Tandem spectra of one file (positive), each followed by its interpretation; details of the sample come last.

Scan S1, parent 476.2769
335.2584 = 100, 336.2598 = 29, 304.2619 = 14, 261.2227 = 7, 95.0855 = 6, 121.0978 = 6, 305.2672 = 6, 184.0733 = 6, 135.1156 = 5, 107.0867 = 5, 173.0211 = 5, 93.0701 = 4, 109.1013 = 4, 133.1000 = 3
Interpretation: The ion is C23H43NO7P+. tR 6.5 min.
Peak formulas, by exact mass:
304.2619: C20H34NO+
184.0733: C5H15NO4P+
173.0211: C3H10O6P+
135.1156: C10H15+
95.0855: C7H11+

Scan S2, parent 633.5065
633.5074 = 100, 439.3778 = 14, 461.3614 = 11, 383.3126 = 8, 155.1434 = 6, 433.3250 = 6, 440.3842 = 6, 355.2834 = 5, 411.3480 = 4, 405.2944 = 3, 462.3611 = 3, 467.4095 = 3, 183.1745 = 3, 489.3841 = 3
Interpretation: Tentative composition C37H70NaO6+. tR 13.1 min.
Peak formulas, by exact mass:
633.5074: precursor
467.4095: C29H55O4+
439.3778: C27H51O4+
405.2944: C23H42NaO4+
355.2834: C21H39O4+
183.1745: C12H23O+
155.1434: C10H19O+

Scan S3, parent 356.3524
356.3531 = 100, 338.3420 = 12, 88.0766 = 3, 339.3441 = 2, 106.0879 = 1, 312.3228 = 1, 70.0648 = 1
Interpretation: The ion is C22H46NO2+. tR 7.3 min.
Peak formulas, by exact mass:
356.3531: precursor
338.3420: C22H44NO+ (loss of H2O)
70.0648: C4H8N+
Candidates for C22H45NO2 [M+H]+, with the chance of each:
n-oleyldiethanolamine, CCCCCCCCC=CCCCCCCCCN(CCO)CCO 0.16
not listed 0.84

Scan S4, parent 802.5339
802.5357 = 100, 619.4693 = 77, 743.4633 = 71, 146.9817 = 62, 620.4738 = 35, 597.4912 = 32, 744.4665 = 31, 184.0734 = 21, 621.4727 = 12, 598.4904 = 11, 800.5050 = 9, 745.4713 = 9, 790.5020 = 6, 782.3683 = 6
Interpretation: [M+Na]+ of PC 36:5, C44H78NO8P. tR 13.2 min.
Peak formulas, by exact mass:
802.5357: precursor
598.4904: C33H70NNaO4P+
146.9817: C2H5NaO4P+

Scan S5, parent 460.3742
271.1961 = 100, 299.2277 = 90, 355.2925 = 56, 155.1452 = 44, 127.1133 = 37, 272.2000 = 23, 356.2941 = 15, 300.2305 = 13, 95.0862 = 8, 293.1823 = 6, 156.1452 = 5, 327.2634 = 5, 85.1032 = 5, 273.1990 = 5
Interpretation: No confident match or formula. tR 9.9 min.

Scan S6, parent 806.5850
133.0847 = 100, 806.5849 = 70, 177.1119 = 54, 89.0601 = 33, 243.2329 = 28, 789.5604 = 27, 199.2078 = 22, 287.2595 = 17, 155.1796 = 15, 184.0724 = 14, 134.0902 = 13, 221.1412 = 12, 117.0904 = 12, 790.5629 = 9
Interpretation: Ion C39H84NO15+, likely [M+NH4]+ of C39H80O15; structure open. Likely class: Organooxygen compounds. tR 7.4 min.
Peak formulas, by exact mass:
806.5849: precursor
287.2595: C20H33N+•
221.1412: C13H19NO2+•
184.0724: C9H12O4+•
177.1119: C8H17O4+
155.1796: C11H23+
133.0847: C6H13O3+
117.0904: C6H13O2+
89.0601: C4H9O2+
Candidates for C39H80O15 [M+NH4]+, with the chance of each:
CCCCCCCCCCCOCCOCCOCCOCCOCCOCCOCCOCCOCCOCCOCCOCCOCCOCCO 0.46
CCCCCCCCC(C)COCCOCCOCCOCCOCCOCCOCCOCCOCCOCCOCCOCCOCCOCCO (in silico) 0.03
not listed 0.51

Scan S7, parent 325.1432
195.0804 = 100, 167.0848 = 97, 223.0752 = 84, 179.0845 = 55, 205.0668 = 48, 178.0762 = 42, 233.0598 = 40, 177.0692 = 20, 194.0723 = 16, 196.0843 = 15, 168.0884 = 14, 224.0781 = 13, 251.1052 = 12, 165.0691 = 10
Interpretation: Ion C20H21O4+, likely [M+H]+ of C20H20O4; structure open. tR 7.1 min.
Peak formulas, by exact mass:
251.1052: C17H15O2+ (loss of C3H6O2)
223.0752: C15H11O2+
195.0804: C14H11O+
194.0723: C14H10O+•
179.0845: C14H11+
178.0762: C14H10+•
177.0692: C14H9+
167.0848: C13H11+
165.0691: C13H9+
Candidates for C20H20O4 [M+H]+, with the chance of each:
diethyl (E)-2,3-diphenylbut-2-enedioate, CCOC(=O)C(=C(C(=O)OCC)c1ccccc1)c1ccccc1 0.34
not listed 0.66

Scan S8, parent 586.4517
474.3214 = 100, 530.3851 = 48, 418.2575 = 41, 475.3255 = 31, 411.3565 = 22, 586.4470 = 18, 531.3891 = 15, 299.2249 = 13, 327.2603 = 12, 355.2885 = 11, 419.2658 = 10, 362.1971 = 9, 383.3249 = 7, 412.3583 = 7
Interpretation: Unassigned. tR 11.2 min.

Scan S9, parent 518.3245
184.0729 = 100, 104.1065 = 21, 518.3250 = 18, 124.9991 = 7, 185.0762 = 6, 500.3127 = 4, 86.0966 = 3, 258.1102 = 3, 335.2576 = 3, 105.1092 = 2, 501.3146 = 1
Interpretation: Fragments are those of a lysophosphatidylcholine. Mass fits LPC 18:3, C26H48NO7P, as [M+H]+. tR 6.5 min.
Peak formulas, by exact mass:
518.3250: precursor
184.0729: C5H15NO4P+
124.9991: C2H6O4P+
104.1065: C5H14NO+

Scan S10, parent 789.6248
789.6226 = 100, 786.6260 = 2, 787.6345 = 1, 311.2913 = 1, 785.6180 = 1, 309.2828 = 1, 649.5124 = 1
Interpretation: Unassigned. tR 13.0 min.

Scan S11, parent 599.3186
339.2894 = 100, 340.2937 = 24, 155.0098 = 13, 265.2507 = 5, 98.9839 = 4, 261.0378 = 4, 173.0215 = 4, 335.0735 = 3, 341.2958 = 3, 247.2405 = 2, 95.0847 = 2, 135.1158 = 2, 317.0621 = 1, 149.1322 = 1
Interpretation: Ion C27H52O12P+, likely [M+H]+ of C27H51O12P; structure open. Likely class: Glycerophospholipids. tR 6.9 min.
Peak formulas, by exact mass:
339.2894: C21H39O3+
265.2507: C18H33O+
261.0378: C13H9O6+
155.0098: C3H8O5P+
98.9839: H4O4P+

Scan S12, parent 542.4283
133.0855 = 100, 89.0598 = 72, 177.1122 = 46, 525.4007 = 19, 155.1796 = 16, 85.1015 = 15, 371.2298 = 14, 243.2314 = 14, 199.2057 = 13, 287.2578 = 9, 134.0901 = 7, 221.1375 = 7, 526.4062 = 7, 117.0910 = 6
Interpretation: Level 3: related to the [M+NH4]+ ion of Polidocanol, CCCCCCCCCCCCOCCOCCOCCOCCOCCOCCOCCOCCOCCO, with -C3H6O (-58.0419 Da). 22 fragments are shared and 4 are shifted. That gives C27H56O9 ([M+NH4]+). The scaffold is a hypothesis. tR 7.5 min.
Peak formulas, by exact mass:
243.2314: C15H31O2+
221.1375: C10H21O5+
199.2057: C13H27O+
177.1122: C8H17O4+
155.1796: C11H23+
133.0855: C6H13O3+
117.0910: C6H13O2+
89.0598: C4H9O2+
85.1015: C6H13+

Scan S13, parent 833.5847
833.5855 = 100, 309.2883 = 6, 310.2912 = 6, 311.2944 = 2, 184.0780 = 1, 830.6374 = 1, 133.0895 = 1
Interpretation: Unassigned. tR 8.9 min.

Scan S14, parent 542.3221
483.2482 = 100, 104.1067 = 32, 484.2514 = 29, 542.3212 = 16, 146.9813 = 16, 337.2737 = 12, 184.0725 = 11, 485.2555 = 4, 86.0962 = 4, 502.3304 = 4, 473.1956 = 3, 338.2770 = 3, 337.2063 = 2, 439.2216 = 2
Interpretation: Ion C26H50NNaO7P+, likely [M+Na]+ of C26H50NO7P; structure open. Likely class: Glycerophospholipids. tR 6.8 min.
Peak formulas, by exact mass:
542.3212: precursor
483.2482: C23H41NaO7P+ (loss of C3H9N)
337.2737: C21H37O3+
146.9813: C2H5NaO4P+
104.1067: C5H14NO+

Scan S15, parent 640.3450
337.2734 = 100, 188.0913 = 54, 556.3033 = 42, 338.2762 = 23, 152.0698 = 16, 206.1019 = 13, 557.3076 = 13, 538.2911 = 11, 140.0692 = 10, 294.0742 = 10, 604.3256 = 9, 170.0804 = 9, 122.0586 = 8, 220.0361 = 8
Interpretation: Ion C29H55NO12P+, likely [M+H]+ of C29H54NO12P; structure open. Likely class: Glycerophospholipids. tR 6.6 min.
Peak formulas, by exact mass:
556.3033: C28H47NO8P+ (loss of CH8O4)
538.2911: C28H45NO7P+
337.2734: C21H37O3+
294.0742: C17H12NO4+
220.0361: C7H11NO5P+
206.1019: C8H16NO5+
188.0913: C8H14NO4+
170.0804: C8H12NO3+
152.0698: C8H10NO2+
140.0692: C7H10NO2+
122.0586: C7H8NO+
Candidates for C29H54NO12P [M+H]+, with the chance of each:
CCCCCC=CCC=CCCCCCCCC(=O)OCC(O)COP(=O)(O)OCCNCC1(O)OCC(O)C(O)C1O 0.44
CCCCCC=CCC=CCCCCCCCC(=O)OC(CO)COP(=O)(O)OCCNCC1(O)OCC(O)C(O)C1O 0.27
Hexosyl LPE 18:2, CCCCCC=CCC=CCCCCCCCC(=O)OC(CO)COP(=O)(O)OCCNC1OC(CO)C(O)C(O)C1O 0.06
not listed 0.23

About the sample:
Source given for the study: food metagenome
MS platform: maXis
Preparation in this study: Standard ethanol extraction of liquid foods; C18 reversed-phase UHPLC on a Bruker maXis Impact, positive polarity data-dependent MS/MS.
Extract: ethanol
Method: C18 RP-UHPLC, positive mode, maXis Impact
Material: Infant_formula_NFS
Study: GFOP - Food - Plate8 normalLQ
Repository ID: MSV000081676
